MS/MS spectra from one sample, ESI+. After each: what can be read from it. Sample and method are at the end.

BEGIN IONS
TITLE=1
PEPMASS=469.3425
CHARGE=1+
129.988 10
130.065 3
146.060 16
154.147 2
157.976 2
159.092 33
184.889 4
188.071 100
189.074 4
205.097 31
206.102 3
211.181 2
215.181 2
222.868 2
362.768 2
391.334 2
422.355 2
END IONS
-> Ion formula C29H45N2O3+; adduct and structure open. Class: Carboxylic acids and derivatives. Retention 483 s.
Annotated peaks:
m/z 146.060 C9H8NO+
m/z 159.092 C10H11N2+
m/z 188.071 C11H10NO2+
m/z 205.097 C11H13N2O2+

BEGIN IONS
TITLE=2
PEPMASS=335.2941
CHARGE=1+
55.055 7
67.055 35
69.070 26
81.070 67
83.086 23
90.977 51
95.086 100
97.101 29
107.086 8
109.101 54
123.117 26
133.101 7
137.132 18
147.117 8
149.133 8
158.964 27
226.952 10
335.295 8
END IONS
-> Ion formula C22H39O2+; adduct and structure open. Retention 521 s.
Annotated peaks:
m/z 55.055 C4H7+
m/z 67.055 C5H7+
m/z 69.070 C5H9+
m/z 81.070 C6H9+
m/z 83.086 C6H11+
m/z 95.086 C7H11+
m/z 97.101 C7H13+
m/z 107.086 C8H11+
m/z 109.101 C8H13+
m/z 123.117 C9H15+
m/z 133.101 C10H13+
m/z 137.132 C10H17+ (C12H22O2 lost)
m/z 147.117 C11H15+ (C11H24O2 lost)
m/z 149.133 C11H17+ (C11H22O2 lost)
m/z 335.295 C22H39O2+ (precursor)

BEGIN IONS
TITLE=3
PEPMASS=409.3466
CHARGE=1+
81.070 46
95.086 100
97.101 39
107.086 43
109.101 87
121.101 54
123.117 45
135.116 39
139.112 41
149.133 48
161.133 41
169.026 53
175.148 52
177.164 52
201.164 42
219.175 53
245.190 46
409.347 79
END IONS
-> Best ion formula, uncertain: C29H45O+. Retention 479 s.
Annotated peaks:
m/z 81.070 C6H9+
m/z 95.086 C7H11+
m/z 97.101 C7H13+
m/z 107.086 C8H11+
m/z 109.101 C8H13+
m/z 121.101 C9H13+
m/z 123.117 C9H15+
m/z 135.116 C10H15+
m/z 139.112 C9H15O+
m/z 149.133 C11H17+
m/z 161.133 C12H17+
m/z 175.148 C13H19+
m/z 177.164 C13H21+
m/z 201.164 C15H21+
m/z 219.175 C15H23O+ (C14H22 lost)
m/z 245.190 C17H25O+ (C12H20 lost)
m/z 409.347 C29H45O+ (precursor)

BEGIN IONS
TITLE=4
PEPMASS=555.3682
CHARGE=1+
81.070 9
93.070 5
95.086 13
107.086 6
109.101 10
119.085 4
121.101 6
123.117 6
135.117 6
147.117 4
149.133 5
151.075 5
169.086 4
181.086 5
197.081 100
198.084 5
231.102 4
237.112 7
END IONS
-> Ion formula C34H51O6+; adduct and structure open. Retention 514 s.
Annotated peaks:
m/z 81.070 C6H9+
m/z 93.070 C7H9+
m/z 95.086 C7H11+
m/z 107.086 C8H11+
m/z 109.101 C8H13+
m/z 121.101 C9H13+
m/z 123.117 C9H15+
m/z 135.117 C10H15+
m/z 147.117 C11H15+
m/z 149.133 C11H17+
m/z 151.075 C9H11O2+
m/z 169.086 C9H13O3+
m/z 181.086 C10H13O3+
m/z 197.081 C10H13O4+
m/z 237.112 C13H17O4+

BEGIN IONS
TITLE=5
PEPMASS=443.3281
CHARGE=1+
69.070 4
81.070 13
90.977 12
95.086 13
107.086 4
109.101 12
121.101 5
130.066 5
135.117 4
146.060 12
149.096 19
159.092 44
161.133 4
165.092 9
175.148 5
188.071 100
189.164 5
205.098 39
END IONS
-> [M+H]+ of C27H42N2O3. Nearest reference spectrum C16:0 N-Acyl Tryptophan, CCCCCCCCCCCCCCCC(=O)NC(Cc1c[nH]c2ccccc12)C(=O)O; the fit is partial, so an isomer is as likely. Chain, branch and double-bond positions are not determined. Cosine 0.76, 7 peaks. Retention 472 s.
Annotated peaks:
m/z 130.066 C9H8N+
m/z 146.060 C9H8NO+
m/z 159.092 C10H11N2+
m/z 188.071 C11H10NO2+
m/z 205.098 C11H13N2O2+

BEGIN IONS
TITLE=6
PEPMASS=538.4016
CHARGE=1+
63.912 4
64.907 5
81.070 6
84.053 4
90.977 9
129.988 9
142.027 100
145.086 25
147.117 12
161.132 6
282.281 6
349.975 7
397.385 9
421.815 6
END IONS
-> Ion formula C31H57NO4P+; adduct and structure open. Retention 480 s.
Ranked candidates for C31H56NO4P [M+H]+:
CCC(CCC(C)C1CCC2C3CC=C4CC(OP(=O)(O)OCCN)CCC4(C)C3CCC12C)C(C)C 13%
CC(C)CCCC(C)C1CCC2C3CC=C4CC(C(O)(CN(C)C)P(=O)(O)O)CCC4(C)C3CCC12C 3%
not listed 84%
Annotated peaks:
m/z 81.070 C6H9+
m/z 142.027 C2H9NO4P+
m/z 147.117 C11H15+
m/z 161.132 C12H17+
m/z 397.385 C29H49+ (C2H8NO4P lost)

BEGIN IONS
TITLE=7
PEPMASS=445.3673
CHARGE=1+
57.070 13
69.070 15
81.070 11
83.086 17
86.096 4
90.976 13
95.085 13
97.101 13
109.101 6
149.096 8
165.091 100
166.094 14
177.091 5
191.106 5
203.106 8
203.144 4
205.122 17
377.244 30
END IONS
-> Ion formula C29H49O3+; adduct and structure open. Class: Prenol lipids. Retention 500 s.
Annotated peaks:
m/z 57.070 C4H9+
m/z 69.070 C5H9+
m/z 81.070 C6H9+
m/z 83.086 C6H11+
m/z 95.085 C7H11+
m/z 97.101 C7H13+
m/z 109.101 C8H13+
m/z 149.096 C10H13O+
m/z 165.091 C10H13O2+
m/z 177.091 C11H13O2+
m/z 203.106 C13H15O2+
m/z 203.144 C14H19O+
m/z 205.122 C13H17O2+

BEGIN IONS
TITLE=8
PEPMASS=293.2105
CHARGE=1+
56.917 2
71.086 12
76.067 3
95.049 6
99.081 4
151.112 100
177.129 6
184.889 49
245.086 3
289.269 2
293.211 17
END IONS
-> Ion formula C18H29O3+; adduct and structure open. Retention 486 s.
Annotated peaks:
m/z 71.086 C5H11+
m/z 95.049 C6H7O+ (C12H22O2 lost)
m/z 151.112 C10H15O+ (C8H14O2 lost)
m/z 293.211 C18H29O3+ (precursor)

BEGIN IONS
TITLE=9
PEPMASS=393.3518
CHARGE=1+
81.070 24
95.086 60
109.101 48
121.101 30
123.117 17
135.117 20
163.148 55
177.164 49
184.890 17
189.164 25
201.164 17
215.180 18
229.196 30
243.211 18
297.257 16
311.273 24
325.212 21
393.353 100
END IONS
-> Ion formula C29H45+; adduct and structure open. Retention 471 s.
Annotated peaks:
m/z 81.070 C6H9+
m/z 95.086 C7H11+
m/z 109.101 C8H13+
m/z 121.101 C9H13+
m/z 123.117 C9H15+
m/z 135.117 C10H15+
m/z 163.148 C12H19+
m/z 177.164 C13H21+
m/z 189.164 C14H21+
m/z 201.164 C15H21+ (C14H24 lost)
m/z 215.180 C16H23+ (C13H22 lost)
m/z 229.196 C17H25+ (C12H20 lost)
m/z 243.211 C18H27+ (C11H18 lost)
m/z 297.257 C22H33+ (C7H12 lost)
m/z 311.273 C23H35+ (C6H10 lost)
m/z 393.353 C29H45+ (precursor)

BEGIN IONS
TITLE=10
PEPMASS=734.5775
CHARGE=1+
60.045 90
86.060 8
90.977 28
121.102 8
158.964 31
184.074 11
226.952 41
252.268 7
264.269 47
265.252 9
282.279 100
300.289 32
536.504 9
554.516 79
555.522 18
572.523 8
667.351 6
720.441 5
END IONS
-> Ion C40H80NO10+, likely [M+H]+ of C40H79NO10; structure open. Retention 550 s.
Annotated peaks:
m/z 60.045 C2H6NO+
m/z 86.060 C4H8NO+
m/z 121.102 C9H13+
m/z 184.074 C9H12O4+•
m/z 252.268 C17H34N+
m/z 264.269 C18H34N+
m/z 265.252 C18H33O+
m/z 282.279 C18H36NO+
m/z 300.289 C18H38NO2+
m/z 536.504 C34H66NO3+ (C6H14O7 lost)
m/z 554.516 C34H68NO4+ (C6H12O6 lost)
m/z 572.523 C34H70NO5+ (C6H10O5 lost)

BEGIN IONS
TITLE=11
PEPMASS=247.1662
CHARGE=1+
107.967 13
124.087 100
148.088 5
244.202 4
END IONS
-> Ion formula C12H19N6+; adduct and structure open. Retention 469 s.
Annotated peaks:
m/z 124.087 C6H10N3+ (C6H9N3 lost)
m/z 148.088 C8H10N3+ (C4H9N3 lost)
